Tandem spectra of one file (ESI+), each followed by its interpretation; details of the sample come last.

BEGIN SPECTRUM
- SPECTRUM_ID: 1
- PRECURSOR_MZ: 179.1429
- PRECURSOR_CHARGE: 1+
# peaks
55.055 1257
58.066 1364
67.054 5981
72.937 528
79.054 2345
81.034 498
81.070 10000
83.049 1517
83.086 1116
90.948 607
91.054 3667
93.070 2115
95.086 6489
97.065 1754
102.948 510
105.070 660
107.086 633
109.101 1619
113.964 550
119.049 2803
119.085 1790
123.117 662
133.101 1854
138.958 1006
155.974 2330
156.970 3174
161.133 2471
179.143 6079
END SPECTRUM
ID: The ion is C12H19O+. Eluted at 440 s.
Assigned peaks: m/z 55.055 C4H7+; m/z 67.054 C5H7+; m/z 79.054 C6H7+; m/z 81.034 C5H5O+ (loss of C7H14); m/z 81.070 C6H9+ (loss of C6H10O); m/z 83.049 C5H7O+ (loss of C7H12); m/z 83.086 C6H11+ (loss of C6H8O); m/z 91.054 C7H7+ (loss of C5H12O); m/z 93.070 C7H9+ (loss of C5H10O); m/z 95.086 C7H11+ (loss of C5H8O); m/z 97.065 C6H9O+ (loss of C6H10); m/z 105.070 C8H9+ (loss of C4H10O); m/z 107.086 C8H11+ (loss of C4H8O); m/z 109.101 C8H13+ (loss of C4H6O); m/z 119.085 C9H11+ (loss of C3H8O); m/z 123.117 C9H15+ (loss of C3H4O); m/z 133.101 C10H13+ (loss of C2H6O); m/z 161.133 C12H17+ (loss of H2O); m/z 179.143 precursor

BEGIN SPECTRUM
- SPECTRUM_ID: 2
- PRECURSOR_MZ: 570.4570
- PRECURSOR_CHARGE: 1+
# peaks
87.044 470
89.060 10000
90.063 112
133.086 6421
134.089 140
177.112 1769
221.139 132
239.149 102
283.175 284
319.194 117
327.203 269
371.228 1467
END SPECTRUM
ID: Likely formula C29H60O9 ([M+NH4]+, ion C29H64NO9+). Class: Organooxygen compounds. Eluted at 431 s.
Structure candidates for C29H60O9 [M+NH4]+, most likely first: CCCCCCCCCCCC(C)OCCOCCOCCOCCOCCOCCOCCOCCO, p=0.26; CCCCCCCCCCCCCOCCOCCOCCOCCOCCOCCOCCOCCO, p=0.14; CCCCCCCCCCC(CC)OCCOCCOCCOCCOCCOCCOCCOCCO (in silico), p=0.04; CCCCCCC(CCCCCC)OCCOCCOCCOCCOCCOCCOCCOCCO (in silico), p=0.03; none of these, p=0.53
Assigned peaks: m/z 87.044 C4H7O2+; m/z 89.060 C4H9O2+; m/z 133.086 C6H13O3+; m/z 177.112 C8H17O4+; m/z 371.228 C16H35O9+

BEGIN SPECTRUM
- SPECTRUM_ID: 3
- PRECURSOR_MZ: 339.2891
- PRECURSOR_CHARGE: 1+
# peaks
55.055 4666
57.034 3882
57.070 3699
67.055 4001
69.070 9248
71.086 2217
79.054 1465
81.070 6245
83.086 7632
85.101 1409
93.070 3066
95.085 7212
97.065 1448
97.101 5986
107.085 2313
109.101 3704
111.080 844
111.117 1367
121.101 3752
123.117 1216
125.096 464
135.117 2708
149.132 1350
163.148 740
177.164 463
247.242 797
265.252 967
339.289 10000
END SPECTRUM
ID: The ion is C21H39O3+. Class: Glycerolipids. Eluted at 456 s.
Assigned peaks: m/z 55.055 C4H7+; m/z 57.034 C3H5O+; m/z 57.070 C4H9+; m/z 67.055 C5H7+; m/z 69.070 C5H9+; m/z 71.086 C5H11+; m/z 79.054 C6H7+; m/z 81.070 C6H9+; m/z 83.086 C6H11+; m/z 85.101 C6H13+; m/z 93.070 C7H9+; m/z 95.085 C7H11+; m/z 97.065 C6H9O+; m/z 97.101 C7H13+; m/z 107.085 C8H11+; m/z 109.101 C8H13+; m/z 111.080 C7H11O+; m/z 111.117 C8H15+; m/z 121.101 C9H13+; m/z 123.117 C9H15+; m/z 125.096 C8H13O+; m/z 135.117 C10H15+; m/z 149.132 C11H17+; m/z 163.148 C12H19+; m/z 177.164 C13H21+; m/z 247.242 C18H31+ (loss of C3H8O3); m/z 265.252 C18H33O+ (loss of C3H6O2); m/z 339.289 precursor

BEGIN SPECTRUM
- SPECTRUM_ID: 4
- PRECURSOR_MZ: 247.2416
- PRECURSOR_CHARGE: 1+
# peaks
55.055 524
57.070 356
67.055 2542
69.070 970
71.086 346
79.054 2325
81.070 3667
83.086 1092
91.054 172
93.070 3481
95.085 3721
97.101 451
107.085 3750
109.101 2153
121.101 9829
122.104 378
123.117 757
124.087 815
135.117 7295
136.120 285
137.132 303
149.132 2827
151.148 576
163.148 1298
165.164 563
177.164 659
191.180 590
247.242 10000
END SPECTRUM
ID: The ion is C18H31+. Eluted at 457 s.
Assigned peaks: m/z 55.055 C4H7+; m/z 67.055 C5H7+; m/z 69.070 C5H9+; m/z 79.054 C6H7+; m/z 81.070 C6H9+; m/z 83.086 C6H11+; m/z 93.070 C7H9+; m/z 95.085 C7H11+; m/z 97.101 C7H13+; m/z 107.085 C8H11+; m/z 109.101 C8H13+; m/z 121.101 C9H13+; m/z 123.117 C9H15+; m/z 135.117 C10H15+; m/z 149.132 C11H17+ (loss of C7H14); m/z 151.148 C11H19+ (loss of C7H12); m/z 163.148 C12H19+ (loss of C6H12); m/z 165.164 C12H21+ (loss of C6H10); m/z 177.164 C13H21+ (loss of C5H10); m/z 191.180 C14H23+ (loss of C4H8); m/z 247.242 precursor

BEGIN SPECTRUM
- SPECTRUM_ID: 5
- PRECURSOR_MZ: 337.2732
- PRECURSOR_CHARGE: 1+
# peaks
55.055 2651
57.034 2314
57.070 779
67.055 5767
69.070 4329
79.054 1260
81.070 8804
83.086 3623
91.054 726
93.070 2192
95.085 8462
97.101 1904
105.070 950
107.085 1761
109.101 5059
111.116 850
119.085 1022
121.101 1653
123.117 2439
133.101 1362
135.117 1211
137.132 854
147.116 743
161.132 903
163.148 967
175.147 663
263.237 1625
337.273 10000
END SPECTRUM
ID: The ion is C21H37O3+. Eluted at 428 s.
Assigned peaks: m/z 55.055 C4H7+; m/z 57.034 C3H5O+; m/z 57.070 C4H9+; m/z 67.055 C5H7+; m/z 69.070 C5H9+; m/z 79.054 C6H7+; m/z 81.070 C6H9+; m/z 83.086 C6H11+; m/z 91.054 C7H7+; m/z 93.070 C7H9+; m/z 95.085 C7H11+; m/z 97.101 C7H13+; m/z 105.070 C8H9+; m/z 107.085 C8H11+; m/z 109.101 C8H13+; m/z 111.116 C8H15+; m/z 119.085 C9H11+; m/z 121.101 C9H13+; m/z 123.117 C9H15+; m/z 133.101 C10H13+; m/z 135.117 C10H15+; m/z 137.132 C10H17+; m/z 147.116 C11H15+; m/z 161.132 C12H17+; m/z 163.148 C12H19+; m/z 263.237 C18H31O+ (loss of C3H6O2); m/z 337.273 precursor

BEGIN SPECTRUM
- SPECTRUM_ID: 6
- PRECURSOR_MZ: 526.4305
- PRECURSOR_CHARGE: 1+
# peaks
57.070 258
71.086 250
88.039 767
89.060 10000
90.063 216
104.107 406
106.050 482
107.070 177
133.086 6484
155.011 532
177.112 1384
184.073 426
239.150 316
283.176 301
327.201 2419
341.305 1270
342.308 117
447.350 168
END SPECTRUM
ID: Likely formula C27H56O8 ([M+NH4]+, ion C27H60NO8+). Class: Organooxygen compounds. Eluted at 432 s.
Structure candidates for C27H56O8 [M+NH4]+, most likely first: CCCCCCCCCCCCCOCCOCCOCCOCCOCCOCCOCCO, p=0.19; CCCCCCCCCCCC(C)OCCOCCOCCOCCOCCOCCOCCO (in silico), p=0.10; none of these, p=0.71
Assigned peaks: m/z 327.201 C14H31O8+

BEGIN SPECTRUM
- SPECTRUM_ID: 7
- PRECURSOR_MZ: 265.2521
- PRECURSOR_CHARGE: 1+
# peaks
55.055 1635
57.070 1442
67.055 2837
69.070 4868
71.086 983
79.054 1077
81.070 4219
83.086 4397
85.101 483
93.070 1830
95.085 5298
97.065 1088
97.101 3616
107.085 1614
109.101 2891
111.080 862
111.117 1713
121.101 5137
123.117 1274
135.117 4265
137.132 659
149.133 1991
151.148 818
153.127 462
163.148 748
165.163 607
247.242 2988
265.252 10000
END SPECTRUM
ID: The ion is C18H33O+. Class: Fatty Acyls. Eluted at 457 s.
Assigned peaks: m/z 55.055 C4H7+; m/z 57.070 C4H9+; m/z 67.055 C5H7+; m/z 69.070 C5H9+; m/z 71.086 C5H11+; m/z 79.054 C6H7+; m/z 81.070 C6H9+; m/z 83.086 C6H11+; m/z 85.101 C6H13+; m/z 93.070 C7H9+; m/z 95.085 C7H11+; m/z 97.065 C6H9O+; m/z 97.101 C7H13+; m/z 107.085 C8H11+; m/z 109.101 C8H13+; m/z 111.080 C7H11O+; m/z 111.117 C8H15+; m/z 121.101 C9H13+; m/z 123.117 C9H15+; m/z 135.117 C10H15+; m/z 137.132 C10H17+; m/z 149.133 C11H17+; m/z 151.148 C11H19+; m/z 153.127 C10H17O+; m/z 163.148 C12H19+; m/z 165.163 C12H21+; m/z 247.242 C18H31+ (loss of H2O); m/z 265.252 precursor

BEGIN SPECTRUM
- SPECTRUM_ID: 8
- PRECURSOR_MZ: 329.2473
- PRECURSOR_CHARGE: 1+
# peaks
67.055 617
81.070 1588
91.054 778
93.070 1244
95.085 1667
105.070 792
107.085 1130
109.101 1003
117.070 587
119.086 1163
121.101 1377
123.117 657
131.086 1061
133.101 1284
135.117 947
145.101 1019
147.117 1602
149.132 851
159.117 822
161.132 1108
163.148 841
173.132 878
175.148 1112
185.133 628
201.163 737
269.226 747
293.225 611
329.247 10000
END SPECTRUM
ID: The ion is C22H33O2+. Class: Fatty Acyls. Eluted at 454 s.
Assigned peaks: m/z 67.055 C5H7+; m/z 81.070 C6H9+; m/z 91.054 C7H7+; m/z 93.070 C7H9+; m/z 95.085 C7H11+; m/z 105.070 C8H9+; m/z 107.085 C8H11+; m/z 109.101 C8H13+; m/z 117.070 C9H9+; m/z 119.086 C9H11+; m/z 121.101 C9H13+; m/z 123.117 C9H15+; m/z 131.086 C10H11+; m/z 133.101 C10H13+; m/z 135.117 C10H15+; m/z 145.101 C11H13+; m/z 147.117 C11H15+; m/z 149.132 C11H17+; m/z 159.117 C12H15+; m/z 161.132 C12H17+; m/z 163.148 C12H19+; m/z 173.132 C13H17+; m/z 175.148 C13H19+; m/z 185.133 C14H17+; m/z 201.163 C15H21+; m/z 269.226 C20H29+ (loss of C2H4O2); m/z 293.225 C22H29+ (loss of 2 H2O); m/z 329.247 precursor

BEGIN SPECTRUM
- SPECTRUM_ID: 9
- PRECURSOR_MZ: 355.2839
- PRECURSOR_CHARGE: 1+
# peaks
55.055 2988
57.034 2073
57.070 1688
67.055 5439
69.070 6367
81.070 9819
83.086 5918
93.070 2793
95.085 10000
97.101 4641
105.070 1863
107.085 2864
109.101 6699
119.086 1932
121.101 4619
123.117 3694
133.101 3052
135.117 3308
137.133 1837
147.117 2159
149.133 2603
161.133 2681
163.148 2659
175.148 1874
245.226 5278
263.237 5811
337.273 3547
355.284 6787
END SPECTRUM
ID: Likely formula C21H38O4 ([M+H]+, ion C21H39O4+). Class: Fatty Acyls. Eluted at 435 s.
Assigned peaks: m/z 55.055 C4H7+; m/z 57.034 C3H5O+; m/z 57.070 C4H9+; m/z 67.055 C5H7+; m/z 69.070 C5H9+; m/z 81.070 C6H9+; m/z 83.086 C6H11+; m/z 93.070 C7H9+; m/z 95.085 C7H11+; m/z 97.101 C7H13+; m/z 105.070 C8H9+; m/z 107.085 C8H11+; m/z 109.101 C8H13+; m/z 119.086 C9H11+; m/z 121.101 C9H13+; m/z 123.117 C9H15+; m/z 133.101 C10H13+; m/z 135.117 C10H15+; m/z 137.133 C10H17+; m/z 147.117 C11H15+; m/z 149.133 C11H17+; m/z 161.133 C12H17+; m/z 163.148 C12H19+; m/z 175.148 C13H19+; m/z 245.226 C18H29+; m/z 263.237 C18H31O+ (loss of C3H8O3); m/z 337.273 C21H37O3+ (loss of H2O); m/z 355.284 precursor

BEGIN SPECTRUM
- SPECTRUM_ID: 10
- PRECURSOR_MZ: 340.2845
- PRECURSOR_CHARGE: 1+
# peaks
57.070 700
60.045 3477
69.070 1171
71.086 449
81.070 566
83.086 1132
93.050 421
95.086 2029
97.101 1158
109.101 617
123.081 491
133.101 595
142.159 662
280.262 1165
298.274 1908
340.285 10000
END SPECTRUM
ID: The ion is C20H38NO3+. Eluted at 423 s.
Assigned peaks: m/z 57.070 C4H9+; m/z 60.045 C2H6NO+; m/z 69.070 C5H9+; m/z 71.086 C5H11+; m/z 81.070 C6H9+; m/z 83.086 C6H11+; m/z 95.086 C7H11+; m/z 97.101 C7H13+; m/z 109.101 C8H13+; m/z 123.081 C8H11O+; m/z 133.101 C10H13+; m/z 142.159 C9H20N+; m/z 298.274 C18H36NO2+ (loss of C2H2O); m/z 340.285 precursor

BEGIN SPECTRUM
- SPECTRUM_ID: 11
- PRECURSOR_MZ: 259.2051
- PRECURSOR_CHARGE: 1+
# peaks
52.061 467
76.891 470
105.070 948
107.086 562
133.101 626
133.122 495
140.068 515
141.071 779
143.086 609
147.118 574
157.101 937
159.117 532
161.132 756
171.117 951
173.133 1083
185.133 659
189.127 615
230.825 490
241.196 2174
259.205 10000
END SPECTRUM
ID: The ion is C18H27O+. Eluted at 443 s.
Structure candidates for C18H26O [M+H]+, most likely first: CC12CCC3C4CCCC=C4CCC3C1CCC2=O, p=0.11; Cc1ccc2c(c1)C1(C)CCC(O)C(C)(C)C1CC2, p=0.03; none of these, p=0.86
Assigned peaks: m/z 105.070 C8H9+; m/z 107.086 C8H11+; m/z 133.101 C10H13+; m/z 143.086 C11H11+; m/z 147.118 C11H15+; m/z 157.101 C12H13+; m/z 159.117 C12H15+; m/z 161.132 C12H17+ (loss of C6H10O); m/z 171.117 C13H15+ (loss of C5H12O); m/z 173.133 C13H17+ (loss of C5H10O); m/z 185.133 C14H17+ (loss of C4H10O); m/z 189.127 C13H17O+ (loss of C5H10); m/z 241.196 C18H25+ (loss of H2O); m/z 259.205 precursor

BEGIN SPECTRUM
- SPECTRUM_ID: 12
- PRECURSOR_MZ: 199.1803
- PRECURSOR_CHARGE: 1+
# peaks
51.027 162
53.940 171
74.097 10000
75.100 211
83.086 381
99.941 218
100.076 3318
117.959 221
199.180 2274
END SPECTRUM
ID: Likely formula C11H22N2O ([M+H]+, ion C11H23N2O+). Class: Organic carbonic acids and derivatives. Eluted at 420 s.
Structure candidates for C11H22N2O [M+H]+, most likely first: 3-cyclohexyl-1,1-diethylurea, CCN(CC)C(=O)NC1CCCCC1, p=0.20; none of these, p=0.80
Assigned peaks: m/z 74.097 C4H12N+; m/z 100.076 C5H10NO+ (loss of C6H13N); m/z 199.180 precursor

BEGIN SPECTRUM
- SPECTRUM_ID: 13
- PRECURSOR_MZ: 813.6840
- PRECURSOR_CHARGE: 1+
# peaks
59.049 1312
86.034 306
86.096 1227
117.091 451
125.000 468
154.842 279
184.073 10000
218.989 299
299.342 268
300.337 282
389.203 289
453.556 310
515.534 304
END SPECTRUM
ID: sphingomyelin; SM 42:2;O2; C47H93N2O6P; [M+H]+. Eluted at 463 s.
Assigned peaks: m/z 59.049 C3H7O+; m/z 86.096 C5H12N+; m/z 117.091 C6H13O2+; m/z 125.000 C2H6O4P+; m/z 184.073 C5H15NO4P+

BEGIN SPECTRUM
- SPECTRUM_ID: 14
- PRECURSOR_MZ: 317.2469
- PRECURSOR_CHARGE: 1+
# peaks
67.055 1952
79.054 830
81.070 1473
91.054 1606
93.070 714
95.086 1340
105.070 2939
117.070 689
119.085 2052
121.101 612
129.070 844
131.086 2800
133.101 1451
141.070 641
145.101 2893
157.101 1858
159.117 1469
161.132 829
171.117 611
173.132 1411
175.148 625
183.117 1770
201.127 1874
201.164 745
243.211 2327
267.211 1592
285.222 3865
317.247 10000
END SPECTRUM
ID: The ion is C21H33O2+. Eluted at 434 s.
Assigned peaks: m/z 67.055 C5H7+; m/z 79.054 C6H7+; m/z 81.070 C6H9+; m/z 91.054 C7H7+; m/z 93.070 C7H9+; m/z 95.086 C7H11+; m/z 105.070 C8H9+; m/z 117.070 C9H9+; m/z 119.085 C9H11+; m/z 121.101 C9H13+; m/z 129.070 C10H9+; m/z 131.086 C10H11+; m/z 133.101 C10H13+; m/z 141.070 C11H9+; m/z 145.101 C11H13+; m/z 157.101 C12H13+; m/z 159.117 C12H15+; m/z 161.132 C12H17+; m/z 171.117 C13H15+; m/z 173.132 C13H17+; m/z 175.148 C13H19+; m/z 201.127 C14H17O+; m/z 201.164 C15H21+; m/z 243.211 C18H27+ (loss of C3H6O2); m/z 267.211 C20H27+ (loss of CH6O2); m/z 285.222 C20H29O+ (loss of CH4O); m/z 317.247 precursor

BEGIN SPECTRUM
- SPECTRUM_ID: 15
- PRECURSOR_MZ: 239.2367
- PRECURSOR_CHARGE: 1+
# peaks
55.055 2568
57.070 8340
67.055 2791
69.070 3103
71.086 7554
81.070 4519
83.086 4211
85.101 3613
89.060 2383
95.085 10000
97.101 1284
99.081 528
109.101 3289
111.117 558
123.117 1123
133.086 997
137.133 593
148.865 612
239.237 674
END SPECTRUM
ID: The ion is C16H31O+. Class: Fatty Acyls. Eluted at 448 s.
Assigned peaks: m/z 55.055 C4H7+; m/z 57.070 C4H9+; m/z 67.055 C5H7+; m/z 69.070 C5H9+; m/z 71.086 C5H11+; m/z 81.070 C6H9+; m/z 83.086 C6H11+; m/z 85.101 C6H13+; m/z 95.085 C7H11+; m/z 97.101 C7H13+; m/z 99.081 C6H11O+; m/z 109.101 C8H13+; m/z 111.117 C8H15+; m/z 123.117 C9H15+; m/z 137.133 C10H17+; m/z 239.237 precursor

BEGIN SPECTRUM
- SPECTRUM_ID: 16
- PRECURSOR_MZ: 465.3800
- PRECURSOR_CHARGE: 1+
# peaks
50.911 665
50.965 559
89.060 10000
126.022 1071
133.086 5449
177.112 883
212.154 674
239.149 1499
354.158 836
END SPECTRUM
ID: Likely formula C25H52O7 ([M+H]+, ion C25H53O7+). Class: Organooxygen compounds. Eluted at 435 s.
Structure candidates for C25H52O7 [M+H]+, most likely first: CCCCCCCCCCCCCOCCOCCOCCOCCOCCOCCO, p=0.18; CCCCCCCCCCCC(C)OCCOCCOCCOCCOCCOCCO (in silico), p=0.09; none of these, p=0.73
Assigned peaks: m/z 239.149 C10H23O6+

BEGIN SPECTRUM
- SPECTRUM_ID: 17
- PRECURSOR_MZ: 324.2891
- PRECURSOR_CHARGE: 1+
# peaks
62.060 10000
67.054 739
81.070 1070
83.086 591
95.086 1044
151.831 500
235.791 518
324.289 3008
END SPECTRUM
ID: Level 3: NAE 18:2 | C20H37NO2 | [M+H]+. Double-bond position and branching are not determined. Eluted at 441 s.
Assigned peaks: m/z 62.060 C2H8NO+; m/z 67.054 C5H7+; m/z 81.070 C6H9+; m/z 83.086 C6H11+; m/z 95.086 C7H11+; m/z 324.289 precursor

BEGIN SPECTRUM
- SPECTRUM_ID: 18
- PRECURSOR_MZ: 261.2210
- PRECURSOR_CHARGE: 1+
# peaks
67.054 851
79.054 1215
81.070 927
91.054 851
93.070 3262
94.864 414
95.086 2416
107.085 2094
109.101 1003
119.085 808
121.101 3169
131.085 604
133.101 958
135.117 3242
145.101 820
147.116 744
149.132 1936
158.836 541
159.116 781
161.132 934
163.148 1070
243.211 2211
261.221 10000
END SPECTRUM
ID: The ion is C18H29O+. Eluted at 417 s.
Assigned peaks: m/z 67.054 C5H7+; m/z 79.054 C6H7+; m/z 81.070 C6H9+; m/z 91.054 C7H7+; m/z 93.070 C7H9+; m/z 95.086 C7H11+; m/z 107.085 C8H11+; m/z 109.101 C8H13+; m/z 119.085 C9H11+; m/z 121.101 C9H13+; m/z 131.085 C10H11+; m/z 133.101 C10H13+; m/z 135.117 C10H15+; m/z 145.101 C11H13+; m/z 147.116 C11H15+; m/z 149.132 C11H17+; m/z 159.116 C12H15+; m/z 161.132 C12H17+; m/z 163.148 C12H19+ (loss of C6H10O); m/z 243.211 C18H27+ (loss of H2O); m/z 261.221 precursor

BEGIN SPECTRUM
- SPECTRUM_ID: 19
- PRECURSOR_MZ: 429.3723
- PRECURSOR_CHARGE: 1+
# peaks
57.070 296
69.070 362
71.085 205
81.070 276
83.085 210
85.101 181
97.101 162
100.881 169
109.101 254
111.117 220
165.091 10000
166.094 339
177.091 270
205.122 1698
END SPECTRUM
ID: The ion is C29H49O2+. Class: Prenol lipids. Eluted at 419 s.
Structure candidates for C29H48O2 [M+H]+, most likely first: Cc1c(C)c2c(c(C)c1O)CCC(C)(C=CCC(C)CCCC(C)CCCC(C)C)O2, p=0.26; none of these, p=0.74
Assigned peaks: m/z 165.091 C10H13O2+; m/z 205.122 C13H17O2+

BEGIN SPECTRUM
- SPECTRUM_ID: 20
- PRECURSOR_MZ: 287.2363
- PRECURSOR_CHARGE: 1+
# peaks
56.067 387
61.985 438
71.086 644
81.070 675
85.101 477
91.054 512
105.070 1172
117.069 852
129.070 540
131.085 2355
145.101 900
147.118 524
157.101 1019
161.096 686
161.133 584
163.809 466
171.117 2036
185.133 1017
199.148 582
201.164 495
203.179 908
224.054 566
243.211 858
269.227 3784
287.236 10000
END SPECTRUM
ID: The ion is C20H31O+. Eluted at 428 s.
Assigned peaks: m/z 71.086 C5H11+; m/z 81.070 C6H9+; m/z 85.101 C6H13+; m/z 91.054 C7H7+; m/z 105.070 C8H9+; m/z 117.069 C9H9+; m/z 129.070 C10H9+; m/z 131.085 C10H11+; m/z 145.101 C11H13+; m/z 147.118 C11H15+; m/z 157.101 C12H13+; m/z 161.096 C11H13O+; m/z 161.133 C12H17+; m/z 171.117 C13H15+; m/z 185.133 C14H17+; m/z 199.148 C15H19+ (loss of C5H12O); m/z 201.164 C15H21+ (loss of C5H10O); m/z 203.179 C15H23+ (loss of C5H8O); m/z 243.211 C18H27+ (loss of C2H4O); m/z 269.227 C20H29+ (loss of H2O); m/z 287.236 precursor

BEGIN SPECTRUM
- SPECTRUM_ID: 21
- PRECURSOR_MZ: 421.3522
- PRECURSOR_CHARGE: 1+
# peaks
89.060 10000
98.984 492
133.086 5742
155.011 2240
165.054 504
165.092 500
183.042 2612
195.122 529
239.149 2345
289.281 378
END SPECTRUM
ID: Likely formula C23H48O6 ([M+H]+, ion C23H49O6+). Class: Organooxygen compounds. Eluted at 435 s.
Structure candidates for C23H48O6 [M+H]+, most likely first: 2-[2-[2-[2-(2-tridecoxyethoxy)ethoxy]ethoxy]ethoxy]ethanol, CCCCCCCCCCCCCOCCOCCOCCOCCOCCO, p=0.12; CCCCCCCCCCCC(C)OCCOCCOCCOCCOCCO (in silico), p=0.03; none of these, p=0.85
Assigned peaks: m/z 165.092 C10H13O2+; m/z 195.122 C8H19O5+; m/z 239.149 C10H23O6+

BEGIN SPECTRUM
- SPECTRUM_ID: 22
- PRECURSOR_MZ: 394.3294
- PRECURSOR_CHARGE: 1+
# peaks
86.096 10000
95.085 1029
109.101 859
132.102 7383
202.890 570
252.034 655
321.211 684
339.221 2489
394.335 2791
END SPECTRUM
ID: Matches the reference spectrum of FA 18:2 amide of leucine: C24H43NO3, ion [M+H]+. Double-bond position and branching are not determined. Belongs to N-acyl amide. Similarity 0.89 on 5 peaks. Eluted at 463 s.
Assigned peaks: m/z 86.096 C5H12N+; m/z 95.085 C7H11+; m/z 109.101 C8H13+; m/z 132.102 C6H14NO2+; m/z 394.335 precursor

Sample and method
Source: Mus musculus
Instrument: Q Exactive
Preparation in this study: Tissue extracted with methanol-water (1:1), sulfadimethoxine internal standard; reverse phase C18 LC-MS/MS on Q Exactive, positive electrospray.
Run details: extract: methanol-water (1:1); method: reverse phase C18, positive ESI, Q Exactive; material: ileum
Dataset: ABX 3D Mouse Plates 1-16
